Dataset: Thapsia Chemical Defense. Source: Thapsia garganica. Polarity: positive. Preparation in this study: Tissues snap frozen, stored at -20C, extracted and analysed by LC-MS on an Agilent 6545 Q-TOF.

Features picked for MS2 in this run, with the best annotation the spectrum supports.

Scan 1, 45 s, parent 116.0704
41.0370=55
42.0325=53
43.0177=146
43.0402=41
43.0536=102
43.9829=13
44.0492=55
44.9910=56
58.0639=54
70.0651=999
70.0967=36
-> Tentative: Proline (C5H9NO2, [M+H]+), C1CCC(C(=O)O)N1, or a close isomer. Belongs to Organic acids and derivatives > Carboxylic acids and derivatives.
Peak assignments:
  70.0651: C4H8N+
  44.0492: C2H6N+
  43.0536: C3H7+

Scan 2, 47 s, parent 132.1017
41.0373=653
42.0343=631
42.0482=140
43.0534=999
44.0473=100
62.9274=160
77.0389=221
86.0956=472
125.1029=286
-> Likely formula C6H13NO2 ([M+H]+, ion C6H14NO2+). Class: Carboxylic acids and derivatives.
Candidates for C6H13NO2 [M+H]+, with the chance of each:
  30% Norleucine, CCCCC(N)C(=O)O
  5% Leucine, CC(C)CC(N)C(=O)O
  65% not listed
Peak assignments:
  86.0956: C5H12N+
  43.0534: C3H7+
  42.0343: C2H4N+

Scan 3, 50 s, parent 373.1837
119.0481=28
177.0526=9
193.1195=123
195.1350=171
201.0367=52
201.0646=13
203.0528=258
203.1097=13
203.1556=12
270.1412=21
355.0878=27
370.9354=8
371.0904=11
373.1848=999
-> Likely formula C16H30O8 ([M+Na]+, ion C16H30NaO8+). Class: Fatty Acyls.
Peak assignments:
  373.1848: C16H30NaO8+ precursor
  203.0528: C6H12NaO6+
  201.0367: C6H10NaO6+
  195.1350: C10H20NaO2+
  193.1195: C10H18NaO2+
  119.0481: C8H7O+

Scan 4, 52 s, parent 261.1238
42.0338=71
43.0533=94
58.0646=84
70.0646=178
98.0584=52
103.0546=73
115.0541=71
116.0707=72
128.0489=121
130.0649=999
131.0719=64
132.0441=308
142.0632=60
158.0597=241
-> Likely formula C14H16N2O3 ([M+H]+, ion C14H17N2O3+).
Peak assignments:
  158.0597: C10H8NO+
  132.0441: C8H6NO+
  130.0649: C9H8N+
  128.0489: C9H6N+
  116.0707: C5H10NO2+
  115.0541: C9H7+
  103.0546: C8H7+
  70.0646: C4H8N+
  58.0646: C3H8N+
  43.0533: C3H7+
  42.0338: C2H4N+

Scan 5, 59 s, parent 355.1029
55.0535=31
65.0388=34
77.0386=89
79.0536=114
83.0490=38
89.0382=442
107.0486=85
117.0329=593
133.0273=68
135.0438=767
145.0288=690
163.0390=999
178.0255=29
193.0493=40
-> C16H18O9, seen as [M+H]+. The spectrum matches Chlorogenic Acid, O=C(C=Cc1ccc(O)c(O)c1)OC1CC(O)(C(=O)O)CC(O)C1O (MSI level 2). The isomer Cryptochlorogenic acid (O=C(C=Cc1ccc(O)c(O)c1)OC1C(O)CC(O)(C(=O)O)CC1O) fits about as well.
Peak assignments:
  163.0390: C9H7O3+
  145.0288: C9H5O2+
  135.0438: C8H7O2+
  117.0329: C8H5O+
  107.0486: C7H7O+
  89.0382: C7H5+
  83.0490: C5H7O+
  79.0536: C6H7+
  77.0386: C6H5+
  65.0388: C5H5+
  55.0535: C4H7+

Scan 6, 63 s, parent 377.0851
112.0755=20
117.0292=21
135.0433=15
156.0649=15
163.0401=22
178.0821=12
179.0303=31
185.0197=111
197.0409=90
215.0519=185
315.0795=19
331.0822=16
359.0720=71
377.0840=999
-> [M+Na]+, C16H18O9, O=C(C=Cc1ccc(O)c(O)c1)OC1CC(O)(C(=O)O)CC(O)C1O, Chlorogenic Acid [level 2].
Peak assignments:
  377.0840: C16H18NaO9+ precursor
  359.0720: C16H16NaO8+
  215.0519: C7H12NaO6+
  197.0409: C7H10NaO5+
  185.0197: C9H6NaO3+
  179.0303: C7H8NaO4+

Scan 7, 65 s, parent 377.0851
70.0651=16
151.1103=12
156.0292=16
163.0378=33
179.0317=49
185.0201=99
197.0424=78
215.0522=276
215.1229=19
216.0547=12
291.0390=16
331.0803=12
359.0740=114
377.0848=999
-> [M+Na]+ of Chlorogenic Acid (C16H18O9); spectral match. O=C(C=Cc1ccc(O)c(O)c1)OC1CC(O)(C(=O)O)CC(O)C1O Isomers are not excluded.
Peak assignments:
  377.0848: C16H18NaO9+ precursor
  359.0740: C16H16NaO8+
  215.0522: C7H12NaO6+
  197.0424: C7H10NaO5+
  185.0201: C9H6NaO3+
  179.0317: C7H8NaO4+
  163.0378: C9H7O3+ caffeoyl acylium

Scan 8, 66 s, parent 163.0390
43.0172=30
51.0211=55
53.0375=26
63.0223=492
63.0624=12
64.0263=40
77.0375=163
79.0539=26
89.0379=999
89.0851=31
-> Composition C9H7O3+; not identified further. May be an in-source fragment.
Peak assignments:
  89.0379: C7H5+
  77.0375: C6H5+
  63.0223: C5H3+

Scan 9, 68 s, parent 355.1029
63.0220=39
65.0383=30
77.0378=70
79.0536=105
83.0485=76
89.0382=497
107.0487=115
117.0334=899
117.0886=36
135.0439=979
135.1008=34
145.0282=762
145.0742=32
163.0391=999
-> Neutral formula C16H18O9 ([M+H]+); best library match Chlorogenic Acid, SMILES O=C(C=Cc1ccc(O)c(O)c1)OC1CC(O)(C(=O)O)CC(O)C1O. Alternative with the same formula: Cryptochlorogenic acid (O=C(C=Cc1ccc(O)c(O)c1)OC1C(O)CC(O)(C(=O)O)CC1O).
Peak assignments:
  163.0391: C9H7O3+
  145.0282: C9H5O2+
  135.0439: C8H7O2+
  117.0334: C8H5O+
  107.0487: C7H7O+
  89.0382: C7H5+
  83.0485: C5H7O+
  79.0536: C6H7+
  77.0378: C6H5+
  65.0383: C5H5+
  63.0220: C5H3+

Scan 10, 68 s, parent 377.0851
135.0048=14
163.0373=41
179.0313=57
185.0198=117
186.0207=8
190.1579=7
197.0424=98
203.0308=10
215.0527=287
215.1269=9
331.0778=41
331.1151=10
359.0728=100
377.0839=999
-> [M+Na]+, C16H18O9, O=C(C=Cc1ccc(O)c(O)c1)OC1CC(O)(C(=O)O)CC(O)C1O, Chlorogenic Acid [level 2].
Peak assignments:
  377.0839: C16H18NaO9+ precursor
  359.0728: C16H16NaO8+
  215.0527: C7H12NaO6+
  197.0424: C7H10NaO5+
  185.0198: C9H6NaO3+
  179.0313: C7H8NaO4+

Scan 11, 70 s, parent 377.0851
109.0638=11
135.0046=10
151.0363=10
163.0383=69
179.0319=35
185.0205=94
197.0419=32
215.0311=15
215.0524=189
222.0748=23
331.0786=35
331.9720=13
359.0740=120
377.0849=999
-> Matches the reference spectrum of Chlorogenic Acid. Formula C16H18O9, ion [M+Na]+, structure O=C(C=Cc1ccc(O)c(O)c1)OC1CC(O)(C(=O)O)CC(O)C1O.
Peak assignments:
  377.0849: C16H18NaO9+ precursor
  359.0740: C16H16NaO8+
  215.0524: C7H12NaO6+
  197.0419: C7H10NaO5+
  185.0205: C9H6NaO3+
  179.0319: C7H8NaO4+
  163.0383: C9H7O3+ caffeoyl acylium

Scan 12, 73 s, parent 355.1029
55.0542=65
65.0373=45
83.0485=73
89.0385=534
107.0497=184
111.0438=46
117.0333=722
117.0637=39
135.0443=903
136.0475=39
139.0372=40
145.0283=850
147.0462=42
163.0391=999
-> C16H18O9, seen as [M+H]+. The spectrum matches Chlorogenic Acid, O=C(C=Cc1ccc(O)c(O)c1)OC1CC(O)(C(=O)O)CC(O)C1O (MSI level 2). Ambiguous: Cryptochlorogenic acid (O=C(C=Cc1ccc(O)c(O)c1)OC1C(O)CC(O)(C(=O)O)CC1O) fits too. Class: Organooxygen compounds.
Peak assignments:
  163.0391: C9H7O3+
  145.0283: C9H5O2+
  135.0443: C8H7O2+
  117.0333: C8H5O+
  111.0438: C6H7O2+
  107.0497: C7H7O+
  89.0385: C7H5+
  83.0485: C5H7O+
  55.0542: C4H7+

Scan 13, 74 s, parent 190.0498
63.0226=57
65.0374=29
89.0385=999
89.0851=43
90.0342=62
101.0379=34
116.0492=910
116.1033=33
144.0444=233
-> Level 2: Kynurenic acid | C10H7NO3 | [M+H]+ | O=C(O)c1cc(=O)c2ccccc2[nH]1.
Peak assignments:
  144.0444: C9H6NO+
  116.0492: C8H6N+
  101.0379: C8H5+
  90.0342: C6H4N+
  89.0385: C7H5+
  63.0226: C5H3+

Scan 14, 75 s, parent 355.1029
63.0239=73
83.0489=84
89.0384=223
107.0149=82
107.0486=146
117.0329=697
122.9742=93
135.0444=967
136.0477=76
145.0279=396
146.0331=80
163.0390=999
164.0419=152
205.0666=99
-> Formula C16H18O9, ion [M+H]+. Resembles Chlorogenic Acid (O=C(C=Cc1ccc(O)c(O)c1)OC1CC(O)(C(=O)O)CC(O)C1O) but not peak for peak; possibly an isomer. The spectrum does not separate it from Cryptochlorogenic acid (O=C(C=Cc1ccc(O)c(O)c1)OC1C(O)CC(O)(C(=O)O)CC1O). Compound class: Organooxygen compounds.
Peak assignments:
  163.0390: C9H7O3+
  145.0279: C9H5O2+
  135.0444: C8H7O2+
  117.0329: C8H5O+
  107.0486: C7H7O+
  89.0384: C7H5+
  83.0489: C5H7O+

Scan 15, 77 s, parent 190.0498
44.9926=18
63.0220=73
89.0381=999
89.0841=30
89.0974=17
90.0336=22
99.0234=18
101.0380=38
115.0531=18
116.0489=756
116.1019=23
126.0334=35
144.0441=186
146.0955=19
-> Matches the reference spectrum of Kynurenic acid. Formula C10H7NO3, ion [M+H]+, structure O=C(O)c1cc(=O)c2ccccc2[nH]1.
Peak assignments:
  144.0441: C9H6NO+
  116.0489: C8H6N+
  101.0380: C8H5+
  90.0336: C6H4N+
  89.0381: C7H5+
  63.0220: C5H3+

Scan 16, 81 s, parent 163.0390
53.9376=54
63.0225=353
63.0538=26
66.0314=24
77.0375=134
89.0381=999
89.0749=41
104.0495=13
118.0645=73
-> Composition C9H7O3+; not identified further.
Peak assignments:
  89.0381: C7H5+
  77.0375: C6H5+
  63.0225: C5H3+

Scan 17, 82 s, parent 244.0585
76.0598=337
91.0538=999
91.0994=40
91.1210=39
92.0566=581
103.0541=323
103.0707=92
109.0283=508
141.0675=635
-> Likely formula C11H11NO4 ([M+Na]+, ion C11H11NNaO4+). Another ion of the same compound would help confirm this.
Peak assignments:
  109.0283: C6H5O2+
  103.0541: C8H7+
  91.0538: C7H7+

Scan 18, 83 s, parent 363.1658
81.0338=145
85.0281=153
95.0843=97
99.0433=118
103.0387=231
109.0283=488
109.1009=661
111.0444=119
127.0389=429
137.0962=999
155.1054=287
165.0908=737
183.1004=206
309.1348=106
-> Likely formula C16H26O9 ([M+H]+, ion C16H27O9+).
Peak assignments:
  183.1004: C10H15O3+
  165.0908: C10H13O2+
  155.1054: C9H15O2+
  137.0962: C9H13O+
  127.0389: C6H7O3+
  111.0444: C6H7O2+
  109.1009: C8H13+
  109.0283: C6H5O2+
  103.0387: C4H7O3+
  99.0433: C5H7O2+
  95.0843: C7H11+
  85.0281: C4H5O2+
  81.0338: C5H5O+

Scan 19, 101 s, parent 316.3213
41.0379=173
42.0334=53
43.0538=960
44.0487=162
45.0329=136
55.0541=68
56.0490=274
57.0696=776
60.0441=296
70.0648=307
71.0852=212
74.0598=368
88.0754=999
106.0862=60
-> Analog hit: 2,2'-(Tetradecylimino)diethanol | CCCCCCCCCCCCCCN(CCO)CCO | [M+H]+ | delta +14.0157 | +CH2. Ion C19H42NO2+, neutral C19H41NO2. Reads as one more CH2 (methylated form or homolog). The formula is firmer than the structure.
Peak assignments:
  106.0862: C4H12NO2+
  88.0754: C4H10NO+
  74.0598: C3H8NO+
  71.0852: C5H11+
  70.0648: C4H8N+
  60.0441: C2H6NO+
  57.0696: C4H9+
  56.0490: C3H6N+
  55.0541: C4H7+
  45.0329: C2H5O+
  44.0487: C2H6N+
  43.0538: C3H7+
  42.0334: C2H4N+
  41.0379: C3H5+

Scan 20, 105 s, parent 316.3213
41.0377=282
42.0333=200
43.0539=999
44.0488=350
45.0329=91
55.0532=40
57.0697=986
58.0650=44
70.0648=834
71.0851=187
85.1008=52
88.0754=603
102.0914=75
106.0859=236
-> Likely formula C19H41NO2 ([M+H]+, ion C19H42NO2+).
Candidates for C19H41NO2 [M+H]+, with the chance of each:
  44% 2-[2-hydroxyethyl(pentadecyl)amino]ethanol, CCCCCCCCCCCCCCCN(CCO)CCO
  4% 2-[2-hydroxyethyl(13-methyltetradecyl)amino]ethanol, CC(C)CCCCCCCCCCCCN(CCO)CCO
  52% not listed
Peak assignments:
  106.0859: C4H12NO2+
  102.0914: C5H12NO+
  88.0754: C4H10NO+
  85.1008: C6H13+
  71.0851: C5H11+
  70.0648: C4H8N+
  58.0650: C3H8N+
  57.0697: C4H9+
  45.0329: C2H5O+
  44.0488: C2H6N+
  43.0539: C3H7+
  42.0333: C2H4N+
  41.0377: C3H5+

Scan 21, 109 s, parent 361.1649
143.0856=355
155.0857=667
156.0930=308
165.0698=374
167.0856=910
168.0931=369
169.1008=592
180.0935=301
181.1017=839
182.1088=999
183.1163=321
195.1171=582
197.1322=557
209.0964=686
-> Likely formula C20H24O6 ([M+H]+, ion C20H25O6+).
Peak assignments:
  209.0964: C15H13O+
  197.1322: C15H17+
  195.1171: C15H15+
  183.1163: C14H15+
  182.1088: C14H14+•
  181.1017: C14H13+
  180.0935: C14H12+•
  169.1008: C13H13+
  168.0931: C13H12+•
  167.0856: C13H11+
  165.0698: C13H9+
  156.0930: C12H12+•
  155.0857: C12H11+
  143.0856: C11H11+

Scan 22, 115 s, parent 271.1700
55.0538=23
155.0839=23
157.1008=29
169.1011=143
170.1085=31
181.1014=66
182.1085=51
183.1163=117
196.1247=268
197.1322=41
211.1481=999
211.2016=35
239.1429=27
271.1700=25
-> Tentative composition C18H23O2+.
Peak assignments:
  271.1700: C18H23O2+ precursor
  211.1481: C16H19+
  197.1322: C15H17+
  196.1247: C15H16+•
  183.1163: C14H15+
  181.1014: C14H13+
  169.1011: C13H13+

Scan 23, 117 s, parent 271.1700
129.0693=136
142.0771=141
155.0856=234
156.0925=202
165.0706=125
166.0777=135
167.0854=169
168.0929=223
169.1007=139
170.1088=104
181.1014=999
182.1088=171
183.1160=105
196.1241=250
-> Tentative composition C18H23O2+.
Peak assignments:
  196.1241: C15H16+•
  183.1160: C14H15+
  182.1088: C14H14+•
  181.1014: C14H13+
  170.1088: C13H14+•
  169.1007: C13H13+
  168.0929: C13H12+•
  167.0854: C13H11+
  166.0777: C13H10+•
  156.0925: C12H12+•
  155.0856: C12H11+
  142.0771: C11H10+•
  129.0693: C10H9+

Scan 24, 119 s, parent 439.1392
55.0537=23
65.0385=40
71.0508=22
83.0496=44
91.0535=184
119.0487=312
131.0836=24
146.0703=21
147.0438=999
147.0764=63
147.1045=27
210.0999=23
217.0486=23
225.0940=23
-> Composition C24H23O8+; not identified further.
Peak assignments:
  147.0438: C9H7O2+
  119.0487: C8H7O+
  91.0535: C7H7+
  83.0496: C5H7O+

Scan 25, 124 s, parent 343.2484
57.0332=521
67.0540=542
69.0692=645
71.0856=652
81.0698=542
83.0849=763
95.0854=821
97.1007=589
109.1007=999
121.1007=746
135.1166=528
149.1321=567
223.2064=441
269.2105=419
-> Composition C19H35O5+; not identified further.
Peak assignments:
  269.2105: C16H29O3+
  223.2064: C15H27O+
  149.1321: C11H17+
  135.1166: C10H15+
  121.1007: C9H13+
  109.1007: C8H13+
  97.1007: C7H13+
  95.0854: C7H11+
  83.0849: C6H11+
  81.0698: C6H9+
  71.0856: C5H11+
  69.0692: C5H9+
  67.0540: C5H7+
  57.0332: C3H5O+

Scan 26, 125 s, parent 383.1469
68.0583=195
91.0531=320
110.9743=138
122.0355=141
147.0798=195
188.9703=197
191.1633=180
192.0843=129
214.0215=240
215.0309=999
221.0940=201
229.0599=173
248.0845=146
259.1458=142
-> Composition C20H24NaO6+; not identified further.
Peak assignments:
  221.0940: C14H14NaO+
  215.0309: C10H8NaO4+
  147.0798: C10H11O+
  122.0355: C7H6O2+•
  91.0531: C7H7+

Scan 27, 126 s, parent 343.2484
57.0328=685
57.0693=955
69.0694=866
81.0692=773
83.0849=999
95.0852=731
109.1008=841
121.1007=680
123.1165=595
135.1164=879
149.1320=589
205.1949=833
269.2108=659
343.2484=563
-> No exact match. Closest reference: MG 16:1 ([M+H-H2O]+ 311.2581), shifted by +31.9898 (+O2). That gives C19H35O5+. Reads as two more oxygens. The scaffold is a hypothesis.
Peak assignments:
  343.2484: C19H35O5+ precursor
  269.2108: C16H29O3+
  149.1320: C11H17+
  135.1164: C10H15+
  123.1165: C9H15+
  121.1007: C9H13+
  109.1008: C8H13+
  95.0852: C7H11+
  83.0849: C6H11+
  81.0692: C6H9+
  69.0694: C5H9+
  57.0693: C4H9+
  57.0328: C3H5O+

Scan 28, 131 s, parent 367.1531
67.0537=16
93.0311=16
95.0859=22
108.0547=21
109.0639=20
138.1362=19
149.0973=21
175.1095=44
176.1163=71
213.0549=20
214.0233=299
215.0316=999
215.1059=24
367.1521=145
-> Likely formula C20H24O5 ([M+Na]+, ion C20H24NaO5+). Class: Coumarins and derivatives.
Candidates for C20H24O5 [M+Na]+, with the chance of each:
  8% COc1cc2ccc(=O)oc2cc1OCC=C(C)CCC=C(C)CO
  4% C=C(C)C(O)CCC(C)=CCOc1cc2oc(=O)ccc2cc1OC
  3% COc1c(OCC=C(C)CCC2OC2(C)C)ccc2ccc(=O)oc12
  85% not listed
Peak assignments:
  367.1521: C20H24NaO5+ precursor
  215.0316: C10H8NaO4+
  214.0233: C10H7NaO4+•
  175.1095: C10H16NaO+

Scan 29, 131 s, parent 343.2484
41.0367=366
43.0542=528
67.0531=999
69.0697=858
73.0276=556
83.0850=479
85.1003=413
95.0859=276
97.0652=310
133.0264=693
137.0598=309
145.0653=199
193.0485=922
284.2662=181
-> Composition C19H35O5+; not identified further. Another ion of the same compound would help confirm this.
Peak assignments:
  145.0653: C10H9O+
  137.0598: C8H9O2+
  97.0652: C6H9O+
  95.0859: C7H11+
  85.1003: C6H13+
  83.0850: C6H11+
  73.0276: C3H5O2+
  69.0697: C5H9+
  67.0531: C5H7+
  43.0542: C3H7+

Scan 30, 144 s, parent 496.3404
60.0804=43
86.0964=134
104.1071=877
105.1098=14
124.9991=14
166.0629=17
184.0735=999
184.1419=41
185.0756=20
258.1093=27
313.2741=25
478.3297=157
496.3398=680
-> Fragments are those of a lysophosphatidylcholine. Mass fits LPC 16:0, C24H50NO7P, as [M+H]+. Branching and the place of the chain on the backbone are not determined.
Peak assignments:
  496.3398: C24H51NO7P+ precursor
  478.3297: C24H49NO6P+
  184.0735: C5H15NO4P+
  104.1071: C5H14NO+
  86.0964: C5H12N+
  60.0804: C3H10N+

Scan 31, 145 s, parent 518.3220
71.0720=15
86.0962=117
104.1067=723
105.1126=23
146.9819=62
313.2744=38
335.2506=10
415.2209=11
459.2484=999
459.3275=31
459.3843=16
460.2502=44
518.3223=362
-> Lipid LPC 16:0 (C24H50NO7P, [M+Na]+), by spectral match. (lysophosphatidylcholine).
Peak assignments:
  518.3223: C24H50NNaO7P+ precursor
  459.2484: C21H41NaO7P+
  313.2744: C19H37O3+
  146.9819: C2H5NaO4P+
  104.1067: C5H14NO+
  86.0962: C5H12N+

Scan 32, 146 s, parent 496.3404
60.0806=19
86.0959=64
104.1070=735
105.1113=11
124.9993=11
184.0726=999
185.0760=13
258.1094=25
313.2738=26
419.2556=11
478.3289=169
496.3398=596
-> Level 3: LPC 16:0 | C24H50NO7P | [M+H]+.
Peak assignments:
  496.3398: C24H51NO7P+ precursor
  478.3289: C24H49NO6P+
  184.0726: C5H15NO4P+
  104.1070: C5H14NO+
  86.0959: C5H12N+

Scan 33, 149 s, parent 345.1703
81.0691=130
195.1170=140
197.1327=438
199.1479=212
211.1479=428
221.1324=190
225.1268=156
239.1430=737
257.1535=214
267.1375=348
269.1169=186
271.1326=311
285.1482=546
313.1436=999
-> Tentative composition C20H25O5+.
Peak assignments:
  313.1436: C19H21O4+
  285.1482: C18H21O3+
  271.1326: C17H19O3+
  269.1169: C17H17O3+
  267.1375: C18H19O2+
  257.1535: C17H21O2+
  239.1430: C17H19O+
  225.1268: C16H17O+
  221.1324: C17H17+
  211.1479: C16H19+
  199.1479: C15H19+
  197.1327: C15H17+
  195.1170: C15H15+
  81.0691: C6H9+
